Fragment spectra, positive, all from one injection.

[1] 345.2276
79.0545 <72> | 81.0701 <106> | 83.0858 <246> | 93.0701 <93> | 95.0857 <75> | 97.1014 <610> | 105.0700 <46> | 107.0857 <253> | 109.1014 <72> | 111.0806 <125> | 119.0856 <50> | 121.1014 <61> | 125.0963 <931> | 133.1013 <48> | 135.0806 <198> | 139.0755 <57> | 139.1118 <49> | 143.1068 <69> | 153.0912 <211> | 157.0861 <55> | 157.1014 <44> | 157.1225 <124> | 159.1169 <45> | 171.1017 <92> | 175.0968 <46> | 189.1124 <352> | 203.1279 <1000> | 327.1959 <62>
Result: Fragments: 203.1279 C10H19O4+, 189.1124 C9H17O4+, 125.0963 C8H13O+, 107.0857 C8H11+, 97.1014 C7H13+, 83.0858 C6H11+. Likely formula C18H32O6 ([M+H]+, ion C18H33O6+). Observed at 9.9 min.

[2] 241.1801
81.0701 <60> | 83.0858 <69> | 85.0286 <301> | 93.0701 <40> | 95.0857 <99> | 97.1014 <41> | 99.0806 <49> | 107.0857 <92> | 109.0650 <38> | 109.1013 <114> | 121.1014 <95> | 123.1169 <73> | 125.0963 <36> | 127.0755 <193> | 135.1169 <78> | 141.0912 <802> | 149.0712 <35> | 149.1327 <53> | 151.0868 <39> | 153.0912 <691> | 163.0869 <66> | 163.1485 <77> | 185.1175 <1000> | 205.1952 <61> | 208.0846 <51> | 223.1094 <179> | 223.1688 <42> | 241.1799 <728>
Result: Fragment formulas: 185.1175 C10H17O3+, 153.0912 C9H13O2+, 141.0912 C8H13O2+, 127.0755 C7H11O2+, 109.1013 C8H13+, 85.0286 C4H5O2+. Ion formula C14H25O3+; adduct and structure open. Observed at 10.1 min.

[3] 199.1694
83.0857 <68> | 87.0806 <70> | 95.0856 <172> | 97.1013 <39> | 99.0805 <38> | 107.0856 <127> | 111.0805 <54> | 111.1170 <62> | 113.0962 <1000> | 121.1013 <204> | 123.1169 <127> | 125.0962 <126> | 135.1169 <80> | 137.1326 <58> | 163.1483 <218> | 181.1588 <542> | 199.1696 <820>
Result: Ion formula C12H23O2+; adduct and structure open. Observed at 9.7 min.

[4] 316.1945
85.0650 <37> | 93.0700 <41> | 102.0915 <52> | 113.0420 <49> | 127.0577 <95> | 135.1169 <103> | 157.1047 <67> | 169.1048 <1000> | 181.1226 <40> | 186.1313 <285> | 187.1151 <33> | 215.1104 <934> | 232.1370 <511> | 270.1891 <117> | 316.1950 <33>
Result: Likely formula C16H29NO3S ([M+H]+, ion C16H30NO3S+). Observed at 9.9 min.

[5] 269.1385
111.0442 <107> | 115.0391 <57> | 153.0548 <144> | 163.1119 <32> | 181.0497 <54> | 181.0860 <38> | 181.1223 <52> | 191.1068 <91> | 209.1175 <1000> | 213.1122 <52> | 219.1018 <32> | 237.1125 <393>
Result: Fragments: 237.1125 C13H17O4+, 209.1175 C12H17O3+. Ion formula C14H21O5+; adduct and structure open. Observed at 10.1 min.

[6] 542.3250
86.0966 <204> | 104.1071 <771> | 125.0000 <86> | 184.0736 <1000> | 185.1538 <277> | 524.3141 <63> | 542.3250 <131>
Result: Main product ions: 185.1538 C11H21O2+, 184.0736 C5H15NO4P+, 104.1071 C5H14NO+, 86.0966 C5H12N+. LPC 20:5, C28H48NO7P, [M+H]+; lysophosphatidylcholine by its class-specific fragments. Observed at 9.8 min.

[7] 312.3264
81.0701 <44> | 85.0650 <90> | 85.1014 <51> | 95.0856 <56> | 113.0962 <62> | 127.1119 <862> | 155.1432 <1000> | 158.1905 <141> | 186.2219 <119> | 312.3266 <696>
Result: Main product ions: 186.2219 C12H28N+, 158.1905 C10H24N+, 155.1432 C10H19O+, 127.1119 C8H15O+, 113.0962 C7H13O+, 85.0650 C5H9O+. Ion formula C20H42NO+; adduct and structure open. Observed at 10.0 min.

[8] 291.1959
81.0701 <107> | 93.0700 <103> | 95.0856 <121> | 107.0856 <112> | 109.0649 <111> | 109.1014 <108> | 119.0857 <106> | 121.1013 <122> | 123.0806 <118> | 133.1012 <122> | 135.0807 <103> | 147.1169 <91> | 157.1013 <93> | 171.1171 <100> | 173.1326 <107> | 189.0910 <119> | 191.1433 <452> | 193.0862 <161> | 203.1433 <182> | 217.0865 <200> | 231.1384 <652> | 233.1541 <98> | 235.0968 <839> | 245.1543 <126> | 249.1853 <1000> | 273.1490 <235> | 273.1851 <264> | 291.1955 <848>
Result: Fragment formulas: 273.1851 C18H25O2+, 249.1853 C16H25O2+, 231.1384 C15H19O2+, 203.1433 C14H19O+, 193.0862 C11H13O3+, 191.1433 C13H19O+. Ion formula C18H27O3+; adduct and structure open. Observed at 9.9 min.

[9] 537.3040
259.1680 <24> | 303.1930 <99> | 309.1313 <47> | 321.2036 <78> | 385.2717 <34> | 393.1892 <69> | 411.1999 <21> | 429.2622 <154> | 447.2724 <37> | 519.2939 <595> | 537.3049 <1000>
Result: Peaks explained: 519.2939 C27H44NaO8+, 429.2622 C24H38NaO5+, 303.1930 C17H28NaO3+. Likely formula C27H46O9 ([M+Na]+, ion C27H46NaO9+). Observed at 9.6 min.

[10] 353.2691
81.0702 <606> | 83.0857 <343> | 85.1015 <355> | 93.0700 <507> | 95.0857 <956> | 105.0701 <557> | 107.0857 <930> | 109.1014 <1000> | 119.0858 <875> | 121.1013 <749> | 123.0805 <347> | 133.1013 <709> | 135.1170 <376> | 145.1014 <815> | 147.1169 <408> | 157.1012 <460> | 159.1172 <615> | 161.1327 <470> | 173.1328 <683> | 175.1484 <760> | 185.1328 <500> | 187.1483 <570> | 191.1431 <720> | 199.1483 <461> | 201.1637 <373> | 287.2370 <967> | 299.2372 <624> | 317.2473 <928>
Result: Likely formula C21H36O4 ([M+H]+, ion C21H37O4+). Observed at 9.9 min.

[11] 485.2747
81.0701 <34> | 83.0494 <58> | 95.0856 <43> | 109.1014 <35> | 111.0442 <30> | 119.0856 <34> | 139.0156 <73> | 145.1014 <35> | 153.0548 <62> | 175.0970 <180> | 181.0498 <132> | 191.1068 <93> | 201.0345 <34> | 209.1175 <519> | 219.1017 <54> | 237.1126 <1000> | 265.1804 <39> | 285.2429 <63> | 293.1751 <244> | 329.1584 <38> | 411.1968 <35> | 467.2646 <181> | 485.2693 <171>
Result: Peaks explained: 467.2646 C25H39O8+, 293.1751 C17H25O4+, 237.1126 C13H17O4+, 209.1175 C12H17O3+, 181.0498 C9H9O4+, 175.0970 C8H15O4+. Tentative composition C25H41O9+. Observed at 9.7 min.

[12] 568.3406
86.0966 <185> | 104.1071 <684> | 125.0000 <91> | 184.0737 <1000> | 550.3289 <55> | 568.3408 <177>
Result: Fragments: 184.0737 C5H15NO4P+, 104.1071 C5H14NO+, 86.0966 C5H12N+. Fragments are those of a lysophosphatidylcholine. Mass fits LPC 22:6, C30H50NO7P, as [M+H]+. Double-bond position and branching are not determined. Observed at 10.1 min.

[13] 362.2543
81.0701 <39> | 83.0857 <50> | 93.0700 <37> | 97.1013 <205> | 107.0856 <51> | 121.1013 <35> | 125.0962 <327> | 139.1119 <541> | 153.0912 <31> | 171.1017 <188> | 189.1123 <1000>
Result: Likely formula C18H32O6 ([M+NH4]+, ion C18H36NO6+). Class: Fatty Acyls. Observed at 9.8 min.
Ranked candidates for C18H32O6 [M+NH4]+: O=C(O)CCCCCCCCOC(=O)CCCCCCCC(=O)O (in silico) (10%); something else (90%)

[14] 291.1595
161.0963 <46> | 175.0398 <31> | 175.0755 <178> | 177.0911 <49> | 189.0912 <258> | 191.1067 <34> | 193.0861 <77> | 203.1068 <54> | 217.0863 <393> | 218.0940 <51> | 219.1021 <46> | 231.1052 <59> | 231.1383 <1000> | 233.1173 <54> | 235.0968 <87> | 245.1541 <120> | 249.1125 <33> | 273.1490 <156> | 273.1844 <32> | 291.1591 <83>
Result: Main product ions: 273.1490 C17H21O3+, 245.1541 C16H21O2+, 231.1383 C15H19O2+, 217.0863 C13H13O3+, 189.0912 C12H13O2+, 175.0755 C11H11O2+. Ion formula C17H23O4+; adduct and structure open. Observed at 9.8 min.

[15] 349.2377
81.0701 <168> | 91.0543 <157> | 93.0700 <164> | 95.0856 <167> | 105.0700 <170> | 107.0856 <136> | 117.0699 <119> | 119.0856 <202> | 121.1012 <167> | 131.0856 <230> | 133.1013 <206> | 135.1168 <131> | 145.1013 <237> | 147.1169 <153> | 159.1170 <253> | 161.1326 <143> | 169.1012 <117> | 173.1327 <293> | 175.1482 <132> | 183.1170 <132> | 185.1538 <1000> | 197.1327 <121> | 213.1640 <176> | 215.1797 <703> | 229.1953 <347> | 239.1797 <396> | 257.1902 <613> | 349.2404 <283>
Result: Main product ions: 257.1902 C18H25O+, 215.1797 C16H23+, 185.1538 C11H21O2+. Ion formula C21H33O4+; adduct and structure open. Observed at 9.7 min.

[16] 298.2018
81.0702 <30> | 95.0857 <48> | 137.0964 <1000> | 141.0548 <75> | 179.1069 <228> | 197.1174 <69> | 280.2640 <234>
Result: Main product ions: 197.1174 C11H17O3+, 179.1069 C11H15O2+, 141.0548 C7H9O3+, 137.0964 C9H13O+, 95.0857 C7H11+. Likely formula C16H24O4 ([M+NH4]+, ion C16H28NO4+). Observed at 9.8 min.

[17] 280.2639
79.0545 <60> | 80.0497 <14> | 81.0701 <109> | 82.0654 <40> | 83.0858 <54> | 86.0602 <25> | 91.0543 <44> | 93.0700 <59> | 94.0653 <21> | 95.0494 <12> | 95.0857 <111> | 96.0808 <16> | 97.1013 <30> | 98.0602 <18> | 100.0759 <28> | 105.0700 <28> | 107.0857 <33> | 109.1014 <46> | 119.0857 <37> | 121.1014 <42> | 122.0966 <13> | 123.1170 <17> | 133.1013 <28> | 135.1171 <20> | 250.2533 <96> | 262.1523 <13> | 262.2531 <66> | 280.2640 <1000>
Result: Fragment formulas: 262.2531 C18H32N+, 250.2533 C17H32N+, 95.0857 C7H11+, 93.0700 C7H9+, 81.0701 C6H9+, 79.0545 C6H7+. Ion formula C18H34NO+; adduct and structure open. Observed at 9.9 min.

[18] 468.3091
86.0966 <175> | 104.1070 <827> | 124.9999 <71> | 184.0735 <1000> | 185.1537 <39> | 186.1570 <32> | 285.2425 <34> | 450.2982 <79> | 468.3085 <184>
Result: Fragment formulas: 450.2982 C22H45NO6P+, 184.0735 C5H15NO4P+, 124.9999 C2H6O4P+, 104.1070 C5H14NO+, 86.0966 C5H12N+. Level 3: LPC 14:0 | C22H46NO7P | [M+H]+. The spectrum gives chain length, not branching or attachment site. Observed at 9.7 min.

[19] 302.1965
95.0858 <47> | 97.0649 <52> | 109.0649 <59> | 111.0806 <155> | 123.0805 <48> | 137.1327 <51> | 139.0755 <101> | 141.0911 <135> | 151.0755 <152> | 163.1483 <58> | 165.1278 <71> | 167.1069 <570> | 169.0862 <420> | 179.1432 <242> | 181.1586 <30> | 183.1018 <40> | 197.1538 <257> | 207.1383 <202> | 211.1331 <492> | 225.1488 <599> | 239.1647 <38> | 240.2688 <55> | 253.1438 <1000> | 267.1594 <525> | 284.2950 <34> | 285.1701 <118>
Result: Fragment formulas: 253.1438 C14H21O4+, 225.1488 C13H21O3+. Ion formula C15H28NO5+; adduct and structure open. Observed at 10.0 min.

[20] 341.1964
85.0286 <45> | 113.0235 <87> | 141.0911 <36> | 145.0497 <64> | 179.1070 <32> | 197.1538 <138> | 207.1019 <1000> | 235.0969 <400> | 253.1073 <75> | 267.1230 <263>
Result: Main product ions: 267.1230 C14H19O5+, 207.1019 C12H15O3+. Likely formula C18H28O6 ([M+H]+, ion C18H29O6+). Observed at 9.9 min.

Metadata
Source given for the study: environmental samples
Instrument: Q Exactive
Study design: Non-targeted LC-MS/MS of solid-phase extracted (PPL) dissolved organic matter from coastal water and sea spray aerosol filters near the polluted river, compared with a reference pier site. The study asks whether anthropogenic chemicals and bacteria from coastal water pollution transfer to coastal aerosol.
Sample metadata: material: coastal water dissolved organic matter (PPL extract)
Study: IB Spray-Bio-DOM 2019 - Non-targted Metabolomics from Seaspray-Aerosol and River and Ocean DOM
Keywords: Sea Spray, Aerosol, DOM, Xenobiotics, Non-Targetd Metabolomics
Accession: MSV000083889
